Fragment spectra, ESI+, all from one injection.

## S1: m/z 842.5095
93.0272; 130,
128.8413; 143,
162.9556; 705 C2H5KO4P+,
177.9626; 134,
184.0734; 999,
185.8898; 151,
189.8470; 128,
246.1044; 134,
274.9854; 123,
691.5522; 150 C45H73NO4+•,
783.4387; 377
Call: Lipid PC 38:7 (C46H78NO8P, [M+K]+); chains and positions are not fixed. Another ion of the same compound would help confirm this. Elutes at 8.0 min. Energy setting: 30.

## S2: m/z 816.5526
86.0965; 46 C5H12N+,
124.9997; 21,
184.0731; 999 C5H15NO4P+
Call: Ion formula C47H79NO8P+; adduct and structure open. Class: Glycerophospholipids. Elutes at 8.1 min. Energy setting: 30.

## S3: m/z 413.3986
55.0541; 123 C4H7+,
57.0698; 516 C4H9+,
59.0602; 31,
61.0283; 78 C2H5O2+,
67.0541; 22,
69.0698; 438 C5H9+,
71.0854; 440 C5H11+,
81.0699; 35,
83.0854; 634 C6H11+,
85.1010; 297 C6H13+,
88.1118; 42,
95.0853; 21,
97.1009; 999 C7H13+,
98.1044; 22,
99.1169; 34,
109.1013; 27,
111.1166; 719 C8H15+,
123.1163; 20,
125.1322; 272 C9H17+,
139.1477; 53 C10H19+,
153.1639; 22,
189.0161; 29,
202.1078; 24,
301.1404; 99
Call: C26H53O3+; most likely C26H52O3 as [M+H]+. No structure assigned. Elutes at 8.3 min. Energy setting: 30.

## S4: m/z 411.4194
81.0700; 656 C6H9+,
83.0854; 369 C6H11+,
95.0855; 800 C7H11+,
97.1010; 504 C7H13+,
109.1011; 999 C8H13+,
111.1167; 353 C8H15+,
123.1162; 304 C9H15+,
172.9532; 235
Call: C27H55O2+; most likely C27H54O2 as [M+H]+. No structure assigned. Elutes at 8.4 min. Energy setting: 30.

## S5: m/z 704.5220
86.0962; 20,
184.0732; 999 C5H15NO4P+
Call: Lipid PC 30:1 (C38H74NO8P, [M+H]+); chains and positions are not fixed. Elutes at 8.5 min. Energy setting: 30.

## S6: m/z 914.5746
109.1013; 195 C8H13+,
184.0730; 254 C5H15NO4P+,
260.7193; 164,
261.0953; 141,
353.3062; 651 C25H39N+•,
463.4106; 172,
541.6960; 171,
637.5192; 999 C42H69O4+
Call: Ion formula C48H85NO13P+; adduct and structure open. Class: Glycerophospholipids. Elutes at 8.6 min. Energy setting: 30.

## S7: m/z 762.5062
81.0697; 181 C6H9+,
91.0541; 115 C7H7+,
93.0698; 144 C7H9+,
95.0851; 183 C7H11+,
101.0765; 38,
102.0838; 37,
105.0699; 98 C8H9+,
107.0856; 105 C8H11+,
109.1012; 123 C8H13+,
117.0696; 96 C9H9+,
119.0855; 128 C9H11+,
121.1013; 110 C9H13+,
123.1170; 112 C9H15+,
131.0853; 116 C10H11+,
133.1009; 76 C10H13+,
135.1171; 61 C10H15+,
145.1013; 74 C11H13+,
153.1289; 41,
159.1174; 80 C12H15+,
161.1329; 85 C12H17+,
163.1483; 48 C12H19+,
173.1327; 47 C13H17+,
175.1485; 55 C13H19+,
184.0737; 101 C5H15NO4P+,
201.1635; 86 C15H21+,
263.2377; 45,
265.2654; 35,
328.2637; 79 C22H34NO+,
337.2732; 566 C21H37O3+,
391.2835; 51 C24H39O4+,
407.2007; 34,
424.3240; 39,
470.6845; 39,
621.4872; 999 C41H65O4+ (C2H8NO4P lost),
622.4915; 103,
687.0334; 46
Call: Ion formula C43H73NO8P+; adduct and structure open. Class: Glycerophospholipids. Elutes at 8.6 min. Energy setting: 30.

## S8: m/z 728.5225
81.0697; 370 C6H9+,
134.0292; 238,
184.0737; 999 C5H15NO4P+,
233.8578; 227,
376.4488; 228,
559.4697; 490 C36H63O4+ (C4H12NO4P lost),
599.5064; 721,
602.5395; 305
Call: Level 3: PC 32:3 | C40H74NO8P | [M+H]+. Elutes at 8.7 min. Energy setting: 30.

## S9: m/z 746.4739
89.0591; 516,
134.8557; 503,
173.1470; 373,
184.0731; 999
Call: Ion formula C40H70NNaO8P+; adduct and structure open. Another ion of the same compound would help confirm this. Elutes at 8.7 min. Energy setting: 30.

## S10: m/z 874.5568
104.1071; 783 C5H14NO+,
184.0729; 999,
313.9076; 197,
464.3131; 799,
544.0781; 191,
605.6204; 214,
714.9557; 205,
874.5560; 396 precursor
Call: Ion formula C47H82NNaO10P+; adduct and structure open. Another ion of the same compound would help confirm this. Elutes at 8.9 min. Energy setting: 30.

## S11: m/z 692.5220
86.0961; 21,
184.0732; 999 C5H15NO4P+
Call: C37H75NO8P+; most likely C37H74NO8P as [M+H]+. No structure assigned. Class: Glycerophospholipids. Elutes at 9.0 min. Energy setting: 30.

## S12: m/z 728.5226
121.1006; 225 C9H13+,
149.1332; 249,
170.0582; 271 C4H13NO4P+,
184.0739; 456 C5H15NO4P+,
324.6701; 205,
337.2765; 213 C24H35N+•,
559.4742; 999 C39H61NO+•,
587.5396; 398 C39H71O3+ (CH4NO5P lost),
599.5026; 562 C39H67O4+ (CH8NO4P lost)
Call: Ion formula C40H75NO8P+; adduct and structure open. Class: Glycerophospholipids. Elutes at 9.0 min. Energy setting: 30.

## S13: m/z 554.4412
60.9153; 50,
102.0910; 59 C5H12NO+,
123.1167; 222 C9H15+,
137.9303; 42,
229.8885; 40,
283.2635; 122 C18H35O2+,
340.3206; 999 C21H42NO2+,
341.3234; 56,
366.3393; 59,
554.4346; 233 precursor
Call: Ion formula C32H60NO6+; adduct and structure open. Elutes at 9.3 min. Energy setting: 30.

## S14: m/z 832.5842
184.0732; 999 C5H15NO4P+
Call: C48H83NO8P+; most likely C48H82NO8P as [M+H]+. No structure assigned. Class: Glycerophospholipids. Elutes at 9.3 min. Energy setting: 30.

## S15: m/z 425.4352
57.0699; 225 C4H9+,
63.9262; 102,
67.0541; 123 C5H7+,
69.0697; 200 C5H9+,
71.0855; 333 C5H11+,
81.0698; 463 C6H9+,
83.0852; 487 C6H11+,
85.1008; 176 C6H13+,
95.0852; 999 C7H11+,
97.1008; 671 C7H13+,
109.1011; 914 C8H13+,
111.1169; 305 C8H15+,
123.1167; 328 C9H15+,
125.1325; 111 C9H17+,
137.1326; 205 C10H17+,
151.1481; 165 C11H19+,
293.0257; 104,
389.4142; 227 C28H53+ (2 H2O lost)
Call: C28H57O2+; most likely C28H56O2 as [M+H]+. No structure assigned. Class: Fatty Acyls. Elutes at 9.3 min. Energy setting: 30.
Chance of each structure for C28H56O2 [M+H]+: octacos-11-ene-1,28-diol, OCCCCCCCCCCC=CCCCCCCCCCCCCCCCCO: 0.05; 16-hydroxy-26-methylheptacosan-2-one, CC(=O)CCCCCCCCCCCCCC(O)CCCCCCCCCC(C)C: 0.04; octacos-10-ene-1,12-diol, CCCCCCCCCCCCCCCCC(O)C=CCCCCCCCCCO: 0.04; 5-hydroxyoctacosan-9-one, CCCCCCCCCCCCCCCCCCCC(=O)CCCC(O)CCCC: 0.03; something else: 0.84

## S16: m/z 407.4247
57.0698; 253 C4H9+,
64.0800; 157,
69.0700; 273 C5H9+,
71.0855; 280 C5H11+,
81.0698; 514 C6H9+,
83.0853; 945 C6H11+,
95.0853; 985 C7H11+,
97.1011; 470 C7H13+,
109.1009; 999 C8H13+,
111.1162; 391 C8H15+,
123.1169; 322 C9H15+,
137.1320; 233 C10H17+,
165.1657; 174
Call: Ion formula C28H55O+; adduct and structure open. Elutes at 9.4 min. Energy setting: 30.
Chance of each structure for C28H54O [M+H]+: octacosa-19,22-dien-10-ol, CCCCCC=CCC=CCCCCCCCCC(O)CCCCCCCCC: 0.09; octacosa-19,22-dien-11-ol, CCCCCC=CCC=CCCCCCCCC(O)CCCCCCCCCC: 0.05; CCCCCCCCC=CCCCCCCCCCCCCCCCCC(C)=O (in silico): 0.03; something else: 0.83

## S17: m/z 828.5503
95.0850; 23,
146.9816; 530 C2H5NaO4P+,
339.2887; 47 C21H39O3+,
487.2217; 37,
623.5025; 98 C41H67O4+,
645.4849; 999,
646.4894; 102,
769.4777; 272 C43H71NaO8P+ (C3H9N lost),
770.4808; 34,
828.5503; 133 precursor
Call: Ion formula C46H80NNaO8P+; adduct and structure open. Class: Glycerophospholipids. Elutes at 9.5 min. Energy setting: 30.

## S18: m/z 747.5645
86.0963; 24,
125.0002; 30,
184.0730; 999 C5H15NO4P+,
185.0764; 300,
186.0777; 237
Call: Ion formula C40H80N2O8P+; adduct and structure open. Another ion of the same compound would help confirm this. Elutes at 9.6 min. Energy setting: 30.

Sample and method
Organism or sample type: Caenorhabditis elegans
Instrument: Thermo Orbitrap ID-X Tribrid
Material: whole worms (day 1 adults)
Time: day 1 adult
Medium: NGM plates with OP50, 51 mM NaCl
Genotype: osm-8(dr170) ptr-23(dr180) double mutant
Method: positive mode lipidomics, C18
Sample metadata: sample source: C.Elegans tissue
Dataset: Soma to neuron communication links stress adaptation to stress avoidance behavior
